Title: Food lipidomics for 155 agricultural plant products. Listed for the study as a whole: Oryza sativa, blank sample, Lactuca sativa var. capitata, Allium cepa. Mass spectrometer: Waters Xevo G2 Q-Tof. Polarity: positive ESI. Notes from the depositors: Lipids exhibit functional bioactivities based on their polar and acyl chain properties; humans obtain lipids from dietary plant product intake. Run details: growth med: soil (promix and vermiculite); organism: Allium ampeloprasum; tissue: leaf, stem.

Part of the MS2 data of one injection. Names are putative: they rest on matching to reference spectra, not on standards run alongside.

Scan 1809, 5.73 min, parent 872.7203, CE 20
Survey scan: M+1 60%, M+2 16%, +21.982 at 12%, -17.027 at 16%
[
262.2555; 8%
263.2365; 5% <C18H31O+>
280.2624; 29% <C18H34NO+>
533.2433; 6%
533.2650; 7%
593.2744; 32%
594.2802; 9%
674.6393; 9%
675.6545; 6%
687.6168; 34% <C41H83O7+>
687.6455; 21%
688.6270; 24%
692.6519; 86% <C44H86NO4+>
693.6573; 40%
694.6774; 17%
710.6663; 100% <C44H88NO5+>
711.6689; 53% <C48H87O3+>
712.6472; 6% <C43H86NO6+>
]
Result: Likely formula C50H97NO10 ([M+H]+, ion C50H98NO10+). Class: Sphingolipids.

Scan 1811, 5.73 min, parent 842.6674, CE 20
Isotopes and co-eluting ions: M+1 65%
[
184.0731; 100% <C5H15NO4P+>
185.0775; 11%
383.3345; 3%
383.3586; 10%
384.3626; 3%
659.6003; 8%
660.6188; 3%
842.6663; 23% <precursor>
]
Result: Fragments are those of a phosphatidylcholine. Mass fits PC 40:2, C48H92NO8P, as [M+H]+.

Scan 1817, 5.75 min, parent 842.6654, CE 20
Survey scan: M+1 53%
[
109.1013; 3%
139.1551; 3%
179.1816; 2%
184.0356; 2%
184.0724; 100% <C5H15NO4P+>
185.0722; 3%
229.1918; 5%
257.2249; 2%
273.2589; 2%
383.3659; 34% <C28H47+>
384.3702; 4%
657.5886; 3%
660.6193; 2%
842.6663; 24% <precursor>
]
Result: Level 3: PC 40:2 | C48H92NO8P | [M+H]+.

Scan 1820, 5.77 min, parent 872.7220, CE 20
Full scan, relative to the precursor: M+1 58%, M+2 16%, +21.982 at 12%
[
147.1118; 12%
262.2560; 16%
280.2683; 13%
298.2725; 14% <C18H36NO2+>
533.2520; 25%
593.2787; 55%
594.2881; 13%
674.6321; 25% <C40H84NO6+>
675.6464; 13% <C48H83O+>
687.6215; 54%
687.6478; 19% <C42H87O6+>
688.6088; 26% <C40H82NO7+>
688.6534; 12% <C49H84O+•>
692.6564; 89% <C44H86NO4+>
693.6560; 46% <C48H85O2+>
710.6622; 100% <C44H88NO5+>
711.6701; 45%
712.6720; 17%
]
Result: Likely formula C50H97NO10 ([M+H]+, ion C50H98NO10+). Class: Sphingolipids.

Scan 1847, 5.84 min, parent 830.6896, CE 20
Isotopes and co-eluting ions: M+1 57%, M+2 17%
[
109.1030; 5%
135.1199; 4%
139.1494; 5%
147.1175; 6% <C11H15+>
159.1157; 8%
161.1329; 10% <C12H17+>
175.1506; 5%
215.1810; 4%
255.2156; 4%
257.2300; 7%
283.2407; 10% <C21H31+>
297.2570; 20% <C22H33+>
383.2762; 5%
395.3687; 100% <C29H47+>
396.3623; 28% <C28H46N+>
396.3814; 16% <C25H50NO2+>
397.3742; 7%
401.2943; 9%
]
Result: Composition C51H92NO7+; not identified further. Class: Steroids and steroid derivatives.

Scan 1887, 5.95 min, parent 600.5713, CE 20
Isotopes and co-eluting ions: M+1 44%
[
121.0649; 100% <C8H9O+>
122.0679; 10%
138.0918; 48% <C8H12NO+>
139.0914; 5%
600.5724; 69% <precursor>
]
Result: Composition C40H74NO2+; not identified further. Class: Phenols.

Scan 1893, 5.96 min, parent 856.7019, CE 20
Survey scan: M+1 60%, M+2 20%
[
135.1154; 5%
147.1171; 8% <C11H15+>
149.1324; 3% <C11H17+>
161.1342; 8%
175.1465; 3%
189.1625; 4%
203.1780; 3%
243.2084; 4%
257.2237; 3%
261.2568; 2%
316.3136; 2%
391.2560; 2%
397.3816; 100% <C29H49+>
398.3852; 31%
399.3854; 2%
407.2812; 3%
]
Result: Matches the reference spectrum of *OCC1OC(OC2CCC3(C)C(=CCC4C3CCC3(C)C(C(C)CCC(CC)C(C)C)CCC43)C2)C(O)C(O)C1O with * = one 18:2 acyl chain: C53H90O7, ion [M+NH4]+.

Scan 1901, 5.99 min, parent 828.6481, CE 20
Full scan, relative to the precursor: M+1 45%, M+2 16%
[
123.1161; 3%
263.2411; 2%
337.2744; 2%
425.3945; 2%
687.6307; 100% <C45H83O4+>
688.6318; 58%
689.6448; 14% <C45H85O4+>
]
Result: Level 3: PE 42:2 | C47H90NO8P | [M+H]+.

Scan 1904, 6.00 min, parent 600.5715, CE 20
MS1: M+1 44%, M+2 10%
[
121.0650; 100% <C8H9O+>
122.0681; 10%
138.0905; 52% <C8H12NO+>
139.0947; 3%
600.5712; 74% <precursor>
]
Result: Composition C40H74NO2+; not identified further. Class: Phenols.

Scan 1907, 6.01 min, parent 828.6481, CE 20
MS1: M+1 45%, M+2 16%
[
687.5154; 3%
687.6282; 100% <C45H83O4+>
688.5331; 2%
688.6335; 51% <C41H87NO4P+>
689.6329; 13%
828.6509; 5% <precursor>
]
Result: Lipid: PE 42:2 (C47H90NO8P, [M+H]+). Sum composition; the individual chains are not resolved.

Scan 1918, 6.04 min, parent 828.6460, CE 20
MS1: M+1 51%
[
109.1034; 2%
123.1191; 2%
687.6262; 100% <C45H83O4+>
688.6297; 49%
689.6358; 9%
828.6418; 6% <precursor>
]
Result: Lipid: PE 42:2 (C47H90NO8P, [M+H]+).

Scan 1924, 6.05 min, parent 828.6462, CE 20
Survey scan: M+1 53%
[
123.1215; 2%
321.2865; 2%
687.6272; 100% <C45H83O4+>
688.6330; 58% <C41H87NO4P+>
689.5988; 2%
689.6379; 11%
828.6486; 11% <precursor>
]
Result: phosphatidylethanolamine; PE 42:2; C47H90NO8P; [M+H]+.

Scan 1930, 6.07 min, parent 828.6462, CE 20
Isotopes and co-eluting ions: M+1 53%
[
109.1031; 4%
687.6274; 100% <C45H83O4+>
688.6311; 47%
689.6292; 12%
689.6624; 3%
690.6664; 2%
695.9095; 3%
828.6432; 7% <precursor>
]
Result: phosphatidylethanolamine; PE 42:2; C47H90NO8P; [M+H]+.

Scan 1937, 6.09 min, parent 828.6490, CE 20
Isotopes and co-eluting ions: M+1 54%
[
687.5631; 2%
687.6296; 100% <C45H83O4+>
688.6321; 56%
689.6299; 9%
828.6524; 6% <precursor>
]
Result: Level 3: PE 42:2 | C47H90NO8P | [M+H]+. Sum composition; the individual chains are not resolved.

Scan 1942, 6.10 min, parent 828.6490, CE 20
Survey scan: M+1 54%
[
263.2305; 3%
687.6248; 100% <C45H83O4+>
688.5386; 6%
688.6298; 62%
689.6379; 19%
828.6511; 4%
]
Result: Level 3: PE 42:2 | C47H90NO8P | [M+H]+.

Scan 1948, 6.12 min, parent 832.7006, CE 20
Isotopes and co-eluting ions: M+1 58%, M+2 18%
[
109.1019; 3% <C8H13+>
135.1190; 5%
147.1172; 7% <C11H15+>
161.1313; 8%
161.1383; 3%
175.1507; 7%
189.1666; 3%
203.1766; 3%
217.1944; 3% <C16H25+>
239.2370; 4% <C16H31O+>
243.2097; 5% <C18H27+>
261.2515; 3%
287.2728; 3% <C21H35+>
383.2742; 4%
397.3824; 100% <C29H49+>
398.3858; 31%
399.3882; 5%
401.2904; 9% <C22H41O6+>
]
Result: Sitoindoside I, C51H90O7, [M+NH4]+, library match (level 2). SMILES O(C1CCC2(C)C(=CCC3C2CCC2(C)C(C(C)CCC(CC)C(C)C)CCC32)C1)C1OC(COC(=O)CCCCCCCCCCCCCCC)C(O)C(O)C1O Branching and double-bond position are not determined by this spectrum. Compound class: Lipids and lipid-like molecules > Steroids and steroid derivatives.

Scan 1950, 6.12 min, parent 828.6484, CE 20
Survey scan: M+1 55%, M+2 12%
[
109.1015; 3%
425.4050; 2%
687.5156; 2%
687.6257; 100% <C45H83O4+>
688.5605; 2%
688.6306; 55%
689.5829; 2%
689.6193; 8% <C41H86O5P+>
689.6578; 6%
828.6585; 8%
]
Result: Lipid: PE 42:2 (C47H90NO8P, [M+H]+).

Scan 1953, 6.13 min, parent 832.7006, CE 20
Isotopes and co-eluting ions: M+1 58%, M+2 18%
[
135.1171; 5% <C10H15+>
147.1183; 7%
149.1352; 4%
161.1324; 8% <C12H17+>
175.1465; 4%
189.1637; 3% <C14H21+>
203.1802; 3% <C15H23+>
215.1798; 3% <C16H23+>
243.2143; 4%
257.2170; 2%
257.2312; 2%
287.2732; 3% <C21H35+>
315.3038; 2% <C23H39+>
397.3819; 100% <C29H49+>
398.3856; 32%
399.3890; 5%
401.2883; 9% <C22H41O6+>
402.2917; 2%
]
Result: [M+NH4]+, C51H90O7, CCCCCCCCCCCCCCCC(=O)OCC1OC(OC2CCC3(C)C(=CCC4C3CCC3(C)C(C(C)CCC(CC)C(C)C)CCC43)C2)C(O)C(O)C1O, Sitoindoside I [level 2] Chain, branch and double-bond positions are not determined. Compound class: Lipids and lipid-like molecules / Steroids and steroid derivatives.

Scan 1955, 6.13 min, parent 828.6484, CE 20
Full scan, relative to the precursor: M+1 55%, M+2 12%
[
121.0954; 2%
121.1038; 4%
135.1169; 2%
139.1511; 3%
147.1127; 5%
149.1317; 3%
187.1440; 3%
306.2629; 11% <C16H36NO4+>
306.2831; 2%
337.2729; 5% <C21H37O3+>
397.3894; 11%
401.2787; 5%
409.4030; 3%
687.6346; 100%
688.6379; 55% <C41H87NO4P+>
689.6144; 10%
689.6516; 6%
828.6594; 3%
]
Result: phosphatidylethanolamine; PE 42:2; C47H90NO8P; [M+H]+. Sum composition; the individual chains are not resolved.

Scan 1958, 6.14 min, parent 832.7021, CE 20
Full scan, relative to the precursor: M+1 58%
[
109.1025; 3%
127.0387; 2% <C6H7O3+>
135.1164; 7% <C10H15+>
147.1165; 8% <C11H15+>
149.1311; 4%
161.1326; 9% <C12H17+>
175.1465; 5%
189.1640; 3% <C14H21+>
239.2367; 4% <C16H31O+>
243.2081; 5%
257.2256; 4% <C19H29+>
287.2743; 3% <C21H35+>
315.3079; 3%
383.2773; 3% <C22H39O5+>
397.3816; 100% <C29H49+>
398.3857; 34%
399.3865; 4%
401.2888; 8% <C22H41O6+>
]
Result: C51H90O7, seen as [M+NH4]+. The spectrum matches Sitoindoside I, CCCCCCCCCCCCCCCC(=O)OCC1OC(OC2CCC3(C)C(=CCC4C3CCC3(C)C(C(C)CCC(CC)C(C)C)CCC43)C2)C(O)C(O)C1O (MSI level 2). The spectrum does not place double bonds or branches. Compound class: Steroids and steroid derivatives.

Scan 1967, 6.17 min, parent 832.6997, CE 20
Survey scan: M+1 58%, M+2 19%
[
109.1022; 3%
135.1168; 6% <C10H15+>
147.1183; 7%
149.1335; 3%
161.1335; 8%
175.1491; 5% <C13H19+>
189.1612; 3%
203.1820; 3%
215.1786; 3% <C16H23+>
239.2393; 2%
243.2090; 4%
257.2279; 3%
299.2703; 2%
383.2783; 4% <C22H39O5+>
397.3816; 100% <C29H49+>
398.3853; 35%
399.3904; 5%
401.2896; 8% <C22H41O6+>
]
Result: Neutral formula C51H90O7 ([M+NH4]+); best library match Sitoindoside I, SMILES O(C1CCC2(C)C(=CCC3C2CCC2(C)C(C(C)CCC(CC)C(C)C)CCC32)C1)C1OC(COC(=O)CCCCCCCCCCCCCCC)C(O)C(O)C1O. Chain isomers are possible. Class: Lipids and lipid-like molecules > Steroids and steroid derivatives.

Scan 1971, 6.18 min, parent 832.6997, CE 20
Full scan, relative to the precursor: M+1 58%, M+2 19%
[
109.1021; 3% <C8H13+>
127.0391; 3% <C6H7O3+>
135.1175; 5% <C10H15+>
147.1161; 9% <C11H15+>
149.1323; 3% <C11H17+>
161.1334; 8% <C12H17+>
175.1474; 5% <C13H19+>
189.1626; 4%
203.1756; 4%
239.2392; 4%
243.2083; 4%
257.2261; 4% <C19H29+>
287.2728; 3% <C21H35+>
383.2798; 3% <C22H39O5+>
397.3811; 100% <C29H49+>
398.3849; 34%
399.3871; 6%
401.2876; 8% <C22H41O6+>
]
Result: [M+NH4]+ of Sitoindoside I (C51H90O7); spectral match. CCCCCCCCCCCCCCCC(=O)OCC1OC(OC2CCC3(C)C(=CCC4C3CCC3(C)C(C(C)CCC(CC)C(C)C)CCC43)C2)C(O)C(O)C1O Branching and double-bond position are not determined by this spectrum. (Lipids and lipid-like molecules / Steroids and steroid derivatives)

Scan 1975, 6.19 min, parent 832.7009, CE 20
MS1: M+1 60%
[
109.1001; 2%
135.1180; 5%
147.1156; 8%
149.1337; 3%
161.1268; 2%
161.1347; 7%
175.1521; 3%
189.1642; 3% <C14H21+>
203.1793; 3% <C15H23+>
215.1807; 3% <C16H23+>
239.2362; 3% <C16H31O+>
243.2115; 4% <C18H27+>
261.2585; 3% <C19H33+>
287.2743; 3% <C21H35+>
397.3812; 100% <C29H49+>
398.3848; 30%
399.3913; 5%
401.2905; 9% <C22H41O6+>
]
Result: Neutral formula C51H90O7 ([M+NH4]+); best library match Sitoindoside I, SMILES OC1C(COC(=O)CCCCCCCCCCCCCCC)OC(OC2CCC3(C)C(=CCC4C3CCC3(C)C(C(C)CCC(CC)C(C)C)CCC43)C2)C(O)C1O. Chain isomers are possible. Compound class: Lipids and lipid-like molecules / Steroids and steroid derivatives.

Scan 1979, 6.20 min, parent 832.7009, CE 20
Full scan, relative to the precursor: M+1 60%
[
135.1154; 4%
147.1171; 6% <C11H15+>
149.1335; 4%
161.1330; 5% <C12H17+>
163.1504; 2%
175.1439; 3%
189.1659; 3%
203.1779; 2%
215.1834; 3%
217.1950; 3% <C16H25+>
243.2123; 4%
257.2260; 4% <C19H29+>
261.2564; 2% <C19H33+>
383.2785; 3% <C22H39O5+>
397.3811; 100% <C29H49+>
398.3868; 36%
399.3896; 4%
401.2879; 8% <C22H41O6+>
]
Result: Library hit: Sitoindoside I; C51H90O7; [M+NH4]+; CCCCCCCCCCCCCCCC(=O)OCC1OC(OC2CCC3(C)C(=CCC4C3CCC3(C)C(C(C)CCC(CC)C(C)C)CCC43)C2)C(O)C(O)C1O. Chain, branch and double-bond positions are not determined. Compound class: Steroids and steroid derivatives.

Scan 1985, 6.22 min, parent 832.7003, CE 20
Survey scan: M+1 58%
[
109.1016; 4% <C8H13+>
135.1184; 4%
147.1167; 7% <C11H15+>
149.1327; 4% <C11H17+>
161.1333; 9% <C12H17+>
175.1506; 3%
189.1654; 4%
203.1792; 3% <C15H23+>
239.2374; 3% <C16H31O+>
243.2130; 2%
257.2272; 3% <C19H29+>
287.2767; 3%
301.2869; 3%
383.2786; 5% <C22H39O5+>
397.3817; 100% <C29H49+>
398.3859; 34%
399.3896; 5%
401.2873; 9%
]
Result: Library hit: Sitoindoside I; C51H90O7; [M+NH4]+; C1CC(C(C)CCC(CC)C(C)C)C2(C)CCC3C(CC=C4CC(OC5OC(COC(=O)CCCCCCCCCCCCCCC)C(O)C(O)C5O)CCC43C)C12. Chain, branch and double-bond positions are not determined. Class: Lipids and lipid-like molecules / Steroids and steroid derivatives.

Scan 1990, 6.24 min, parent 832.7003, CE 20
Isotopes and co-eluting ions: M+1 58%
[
109.0987; 3%
121.1019; 3% <C9H13+>
135.1149; 6%
147.1142; 5%
147.1217; 2%
149.1341; 4%
161.1299; 13%
175.1478; 4% <C13H19+>
189.1566; 2%
215.1800; 4% <C16H23+>
239.2419; 4%
243.2149; 3%
257.2209; 4%
287.2714; 3%
397.3820; 100% <C29H49+>
398.3882; 25%
401.2849; 5% <C29H37O+>
401.2997; 3%
]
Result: Neutral formula C51H90O7 ([M+NH4]+); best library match Sitoindoside I, SMILES C12CCC(C(C)CCC(CC)C(C)C)C1(C)CCC1C2CC=C2CC(OC3OC(COC(=O)CCCCCCCCCCCCCCC)C(O)C(O)C3O)CCC21C. Branching and double-bond position are not determined by this spectrum. Compound class: Lipids and lipid-like molecules > Steroids and steroid derivatives.

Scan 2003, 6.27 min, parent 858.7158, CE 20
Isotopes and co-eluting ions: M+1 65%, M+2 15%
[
111.1156; 3%
111.1230; 3%
135.1196; 3%
147.1176; 11% <C11H15+>
149.1360; 3%
159.1138; 3%
161.1331; 27% <C12H17+>
175.1449; 6%
184.0632; 11%
215.1850; 3%
229.1890; 3%
243.2069; 3%
397.3814; 100% <C29H49+>
398.3753; 13%
398.3924; 18% <C29H50+•>
399.3943; 5%
427.3114; 3%
674.6140; 6%
]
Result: [M+NH4]+ of C53H92O7: Sitoindoside II, CCCCCCCCC=CCCCCCCCC(=O)OCC1OC(OC2CCC3(C)C(=CCC4C3CCC3(C)C(C(C)CCC(CC)C(C)C)CCC43)C2)C(O)C(O)C1O, or an isomer much like it. Class: Steroids and steroid derivatives.
Structure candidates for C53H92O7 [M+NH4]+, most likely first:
  Sitoindoside II, CCCCCCCCC=CCCCCCCCC(=O)OCC1OC(OC2CCC3(C)C(=CCC4C3CCC3(C)C(C(C)CCC(CC)C(C)C)CCC43)C2)C(O)C(O)C1O, p=0.41
  none of these, p=0.59

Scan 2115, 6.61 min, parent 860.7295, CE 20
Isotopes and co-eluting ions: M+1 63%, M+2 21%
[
133.1046; 3%
135.1205; 3%
147.1178; 6% <C11H15+>
154.1258; 4%
161.1332; 5% <C12H17+>
175.1472; 4% <C13H19+>
189.1653; 5%
201.1562; 6%
257.2346; 4%
261.2645; 5%
315.3170; 2%
397.3825; 100% <C29H49+>
398.3797; 21% <C28H48N+>
399.3844; 2%
399.3987; 3%
411.3210; 3%
429.3200; 14% <C24H45O6+>
430.3077; 3%
]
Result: Composition C53H98NO7+; not identified further. Class: Steroids and steroid derivatives.

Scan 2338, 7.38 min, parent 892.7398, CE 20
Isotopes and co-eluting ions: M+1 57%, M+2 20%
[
109.1016; 7% <C8H13+>
121.0981; 15%
149.1222; 6%
149.1317; 7% <C11H17+>
159.1171; 11% <C12H15+>
261.2203; 14% <C18H29O+>
263.2370; 8% <C18H31O+>
595.0060; 7%
595.4719; 49% <C39H63O4+>
596.4646; 18% <C38H62NO4+>
597.4879; 100% <C39H65O4+>
598.4813; 58% <C38H64NO4+>
598.5013; 32% <C35H68NO6+>
599.4865; 17%
875.6826; 6%
875.7162; 14% <C57H95O6+ loss of NH3>
876.7563; 8%
892.7430; 39% <precursor>
]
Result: Composition C57H98NO6+; not identified further. Class: Glycerolipids.
